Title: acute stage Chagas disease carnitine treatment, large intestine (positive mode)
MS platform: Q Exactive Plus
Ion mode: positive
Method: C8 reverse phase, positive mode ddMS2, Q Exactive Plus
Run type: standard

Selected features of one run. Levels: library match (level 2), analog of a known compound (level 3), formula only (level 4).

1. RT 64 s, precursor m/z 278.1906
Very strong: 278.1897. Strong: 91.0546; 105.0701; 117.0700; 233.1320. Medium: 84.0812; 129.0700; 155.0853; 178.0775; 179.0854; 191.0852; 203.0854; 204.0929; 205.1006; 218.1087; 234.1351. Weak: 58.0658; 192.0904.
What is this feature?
Putatively Amitriptyline (C20H23N, [M+H]+): CN(C)CCC=C1c2ccccc2CCc2ccccc21. (Benzenoids / Dibenzocycloheptenes).
Annotated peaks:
  m/z 58.0658 C3H8N+ dimethyliminium
  m/z 84.0812 C5H10N+ (C15H14 lost)
  m/z 91.0546 C7H7+ benzyl/tropylium
  m/z 105.0701 C8H9+ (C12H15N lost)
  m/z 117.0700 C9H9+ (C11H15N lost)
  m/z 129.0700 C10H9+ (C10H15N lost)
  m/z 155.0853 C12H11+ (C8H13N lost)
  m/z 178.0775 C14H10+•
  m/z 179.0854 C14H11+ (C6H13N lost)
  m/z 191.0852 C15H11+ (C5H13N lost)
  m/z 204.0929 C16H12+•
  m/z 205.1006 C16H13+ (C4H11N lost)
  m/z 218.1087 C17H14+•
  m/z 233.1320 C18H17+ (C2H7N lost)
  m/z 278.1897 C20H24N+ (precursor)

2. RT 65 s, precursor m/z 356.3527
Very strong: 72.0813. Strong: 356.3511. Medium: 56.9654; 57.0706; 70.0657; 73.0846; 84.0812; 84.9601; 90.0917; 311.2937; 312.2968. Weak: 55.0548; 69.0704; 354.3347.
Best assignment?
Likely formula C22H45NO2 ([M+H]+, ion C22H46NO2+). Likely class: Fatty Acyls. Estimated probability 0.95.
Structure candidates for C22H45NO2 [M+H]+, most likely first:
  2-(dimethylamino)ethyl octadecanoate, CCCCCCCCCCCCCCCCCC(=O)OCCN(C)C (18%)
  1-(dimethylamino)ethyl octadecanoate, CCCCCCCCCCCCCCCCCC(=O)OC(C)N(C)C (4%)
  other (78%)
Annotated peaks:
  m/z 55.0548 C4H7+
  m/z 57.0706 C4H9+
  m/z 69.0704 C5H9+
  m/z 70.0657 C4H8N+
  m/z 72.0813 C4H10N+
  m/z 84.0812 C5H10N+
  m/z 90.0917 C4H12NO+
  m/z 311.2937 C20H39O2+ (C2H7N lost)
  m/z 356.3511 C22H46NO2+ (precursor)

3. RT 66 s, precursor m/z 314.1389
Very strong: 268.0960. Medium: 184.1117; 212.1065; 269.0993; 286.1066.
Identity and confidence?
Coumarin 314, CCOC(=O)c1cc2cc3c4c(c2oc1=O)CCCN4CCC3 or a close isomer (C18H19NO4, [M+H]+). Likely class: Coumarins and derivatives. Estimated probability 0.94.
Structure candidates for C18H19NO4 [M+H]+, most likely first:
  Coumarin 314, CCOC(=O)c1cc2cc3c4c(c2oc1=O)CCCN4CCC3 (44%)
  other (56%)
Annotated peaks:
  m/z 184.1117 C13H14N+ (C5H6O4 lost)
  m/z 212.1065 C14H14NO+ (C4H6O3 lost)
  m/z 268.0960 C16H14NO3+ (C2H6O lost)
  m/z 286.1066 C16H16NO4+ (C2H4 lost)

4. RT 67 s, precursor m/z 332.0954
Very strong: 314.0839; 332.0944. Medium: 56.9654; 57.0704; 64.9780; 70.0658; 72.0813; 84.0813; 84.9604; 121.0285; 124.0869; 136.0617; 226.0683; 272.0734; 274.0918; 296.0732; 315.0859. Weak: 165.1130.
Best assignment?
N-acetylneuraminate, CC(=O)NC1C(O)CC(O)(C(=O)O)OC1C(O)C(O)CO or a close isomer (C11H19NO9, [M+Na]+). Estimated probability 0.90.
Structure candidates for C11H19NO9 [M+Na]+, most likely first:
  N-acetylneuraminate, CC(=O)NC1C(O)CC(O)(C(=O)O)OC1C(O)C(O)CO (46%)
  CC(=O)N(O)C1C(O)CC(O)(C(=O)O)OC1CC(O)CO (14%)
  CC(=O)NC1C(O)CC(O)(C(=O)O)OC(C(O)CO)C1O (7%)
  Aceneuramic acid, CC(=O)NC(C(O)CC(=O)C(=O)O)C(O)C(O)C(O)CO (5%)
  CC(=O)NC1CC(O)(C(=O)O)OC(C(O)C(O)CO)C1O (4%)
  other (24%)
Annotated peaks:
  m/z 57.0704 C4H9+
  m/z 70.0658 C4H8N+
  m/z 72.0813 C4H10N+
  m/z 84.0813 C5H10N+
  m/z 121.0285 C7H5O2+
  m/z 165.1130 C7H17O4+ (C4H2NNaO5 lost)
  m/z 226.0683 C8H13NNaO5+ (C3H6O4 lost)
  m/z 272.0734 C9H15NNaO7+ (C2H4O2 lost)
  m/z 274.0918 C11H16NO7+ (H3NaO2 lost)
  m/z 314.0839 C11H17NNaO8+ (H2O lost)
  m/z 332.0944 C11H19NNaO9+ (precursor)

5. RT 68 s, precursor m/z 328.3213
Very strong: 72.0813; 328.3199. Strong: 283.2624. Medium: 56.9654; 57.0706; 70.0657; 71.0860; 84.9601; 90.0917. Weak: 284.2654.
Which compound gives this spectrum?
Likely formula C20H41NO2 ([M+H]+, ion C20H42NO2+). Estimated probability 0.95.
Structure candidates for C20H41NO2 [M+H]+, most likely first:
  2-(dimethylamino)ethyl hexadecanoate, CCCCCCCCCCCCCCCC(=O)OCCN(C)C (16%)
  1-(dimethylamino)ethyl hexadecanoate, CCCCCCCCCCCCCCCC(=O)OC(C)N(C)C (9%)
  other (75%)
Annotated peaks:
  m/z 57.0706 C4H9+
  m/z 70.0657 C4H8N+
  m/z 71.0860 C5H11+
  m/z 72.0813 C4H10N+
  m/z 90.0917 C4H12NO+
  m/z 283.2624 C18H35O2+ (C2H7N lost)
  m/z 328.3199 C20H42NO2+ (precursor)

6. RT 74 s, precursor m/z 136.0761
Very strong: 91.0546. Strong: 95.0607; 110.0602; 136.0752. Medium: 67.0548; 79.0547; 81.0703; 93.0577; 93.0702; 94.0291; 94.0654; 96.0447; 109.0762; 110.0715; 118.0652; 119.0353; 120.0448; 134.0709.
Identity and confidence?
The ion is C8H10NO+. Estimated probability 0.95.
Annotated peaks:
  m/z 67.0548 C5H7+ (C3H3NO lost)
  m/z 79.0547 C6H7+ (C2H3NO lost)
  m/z 81.0703 C6H9+ (C2HNO lost)
  m/z 91.0546 C7H7+ (CH3NO lost)
  m/z 93.0702 C7H9+ (HNCO lost)
  m/z 94.0291 C5H4NO+ (C3H6 lost)
  m/z 94.0654 C6H8N+ (C2H2O lost)
  m/z 96.0447 C5H6NO+ (C3H4 lost)
  m/z 110.0602 C6H8NO+ (C2H2 lost)
  m/z 118.0652 C8H8N+ (H2O lost)
  m/z 120.0448 C7H6NO+ (CH4 lost)
  m/z 136.0752 C8H10NO+ (precursor)

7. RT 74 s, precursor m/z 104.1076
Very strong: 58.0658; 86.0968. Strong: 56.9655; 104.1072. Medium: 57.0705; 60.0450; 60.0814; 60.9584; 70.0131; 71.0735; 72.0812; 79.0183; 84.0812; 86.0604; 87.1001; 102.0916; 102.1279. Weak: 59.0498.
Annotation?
The ion is C5H14NO+. Estimated probability 0.92.
Annotated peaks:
  m/z 57.0705 C4H9+ (CH5NO lost)
  m/z 58.0658 C3H8N+ (C2H6O lost)
  m/z 59.0498 C3H7O+ (C2H7N lost)
  m/z 60.0450 C2H6NO+ (C3H8 lost)
  m/z 60.0814 C3H10N+ (C2H4O lost)
  m/z 72.0812 C4H10N+ (CH4O lost)
  m/z 86.0968 C5H12N+ (H2O lost)
  m/z 104.1072 C5H14NO+ (precursor)

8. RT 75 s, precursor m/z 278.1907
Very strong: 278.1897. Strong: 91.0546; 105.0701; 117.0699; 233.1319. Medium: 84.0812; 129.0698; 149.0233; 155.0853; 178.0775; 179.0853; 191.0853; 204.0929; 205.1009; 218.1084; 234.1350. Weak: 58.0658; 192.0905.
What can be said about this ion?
[M+H]+ of Amitriptyline (C20H23N); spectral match. CN(C)CCC=C1c2ccccc2CCc2ccccc21.
Annotated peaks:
  m/z 58.0658 C3H8N+ dimethyliminium
  m/z 84.0812 C5H10N+ (C15H14 lost)
  m/z 91.0546 C7H7+ benzyl/tropylium
  m/z 105.0701 C8H9+ (C12H15N lost)
  m/z 117.0699 C9H9+ (C11H15N lost)
  m/z 129.0698 C10H9+ (C10H15N lost)
  m/z 155.0853 C12H11+ (C8H13N lost)
  m/z 178.0775 C14H10+•
  m/z 179.0853 C14H11+ (C6H13N lost)
  m/z 191.0853 C15H11+ (C5H13N lost)
  m/z 204.0929 C16H12+•
  m/z 205.1009 C16H13+ (C4H11N lost)
  m/z 218.1084 C17H14+•
  m/z 233.1319 C18H17+ (C2H7N lost)
  m/z 278.1897 C20H24N+ (precursor)

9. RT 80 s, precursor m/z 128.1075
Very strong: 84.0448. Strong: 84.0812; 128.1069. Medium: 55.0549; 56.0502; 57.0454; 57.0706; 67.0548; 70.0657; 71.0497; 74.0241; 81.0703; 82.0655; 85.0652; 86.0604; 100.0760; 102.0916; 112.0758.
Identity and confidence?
The ion is C7H14NO+. Estimated probability 0.98.
Annotated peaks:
  m/z 55.0549 C4H7+ (C3H7NO lost)
  m/z 56.0502 C3H6N+ (C4H8O lost)
  m/z 57.0706 C4H9+ (C3H5NO lost)
  m/z 67.0548 C5H7+ (C2H7NO lost)
  m/z 70.0657 C4H8N+ (C3H6O lost)
  m/z 71.0497 C4H7O+ (C3H7N lost)
  m/z 81.0703 C6H9+ (CH5NO lost)
  m/z 82.0655 C5H8N+ (C2H6O lost)
  m/z 84.0448 C4H6NO+ (C3H8 lost)
  m/z 84.0812 C5H10N+ (C2H4O lost)
  m/z 85.0652 C5H9O+ (C2H5N lost)
  m/z 86.0604 C4H8NO+ (C3H6 lost)
  m/z 100.0760 C5H10NO+ (C2H4 lost)
  m/z 102.0916 C5H12NO+ (C2H2 lost)
  m/z 112.0758 C6H10NO+ (CH4 lost)
  m/z 128.1069 C7H14NO+ (precursor)

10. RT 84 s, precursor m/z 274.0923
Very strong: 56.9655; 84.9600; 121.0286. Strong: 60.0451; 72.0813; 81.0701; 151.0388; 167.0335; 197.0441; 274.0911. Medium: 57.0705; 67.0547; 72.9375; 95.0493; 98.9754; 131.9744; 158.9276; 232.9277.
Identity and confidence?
The ion is C11H16NO7+. Possibly formed in the source. Estimated probability 1.00.
Annotated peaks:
  m/z 57.0705 C4H9+
  m/z 60.0451 C2H6NO+
  m/z 67.0547 C5H7+
  m/z 72.0813 C4H10N+
  m/z 81.0701 C6H9+ (C5H7NO7 lost)
  m/z 95.0493 C6H7O+ (C5H9NO6 lost)
  m/z 121.0286 C7H5O2+ (C4H11NO5 lost)
  m/z 151.0388 C8H7O3+ (C3H9NO4 lost)
  m/z 167.0335 C8H7O4+ (C3H9NO3 lost)
  m/z 197.0441 C9H9O5+ (C2H7NO2 lost)
  m/z 274.0911 C11H16NO7+ (precursor)

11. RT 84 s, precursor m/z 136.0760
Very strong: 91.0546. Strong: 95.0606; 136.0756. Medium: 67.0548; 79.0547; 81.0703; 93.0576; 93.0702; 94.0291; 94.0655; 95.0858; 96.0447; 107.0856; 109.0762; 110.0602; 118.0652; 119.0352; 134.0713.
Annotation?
The ion is C8H10NO+. Estimated probability 0.95.
Annotated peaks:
  m/z 67.0548 C5H7+ (C3H3NO lost)
  m/z 79.0547 C6H7+ (C2H3NO lost)
  m/z 81.0703 C6H9+ (C2HNO lost)
  m/z 91.0546 C7H7+ (CH3NO lost)
  m/z 93.0702 C7H9+ (HNCO lost)
  m/z 94.0291 C5H4NO+ (C3H6 lost)
  m/z 94.0655 C6H8N+ (C2H2O lost)
  m/z 96.0447 C5H6NO+ (C3H4 lost)
  m/z 110.0602 C6H8NO+ (C2H2 lost)
  m/z 118.0652 C8H8N+ (H2O lost)
  m/z 136.0756 C8H10NO+ (precursor)

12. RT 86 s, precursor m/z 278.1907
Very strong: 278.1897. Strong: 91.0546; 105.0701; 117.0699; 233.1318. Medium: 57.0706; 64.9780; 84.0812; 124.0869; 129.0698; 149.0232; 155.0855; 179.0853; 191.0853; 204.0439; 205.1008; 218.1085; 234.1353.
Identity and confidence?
The ion is C20H24N+. Likely class: Dibenzocycloheptenes. Estimated probability 1.00.
Annotated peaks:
  m/z 57.0706 C4H9+
  m/z 84.0812 C5H10N+ (C15H14 lost)
  m/z 91.0546 C7H7+ (C13H17N lost)
  m/z 105.0701 C8H9+ (C12H15N lost)
  m/z 117.0699 C9H9+ (C11H15N lost)
  m/z 129.0698 C10H9+ (C10H15N lost)
  m/z 155.0855 C12H11+ (C8H13N lost)
  m/z 179.0853 C14H11+ (C6H13N lost)
  m/z 191.0853 C15H11+ (C5H13N lost)
  m/z 205.1008 C16H13+ (C4H11N lost)
  m/z 218.1085 C17H14+•
  m/z 233.1318 C18H17+ (C2H7N lost)
  m/z 278.1897 C20H24N+ (precursor)
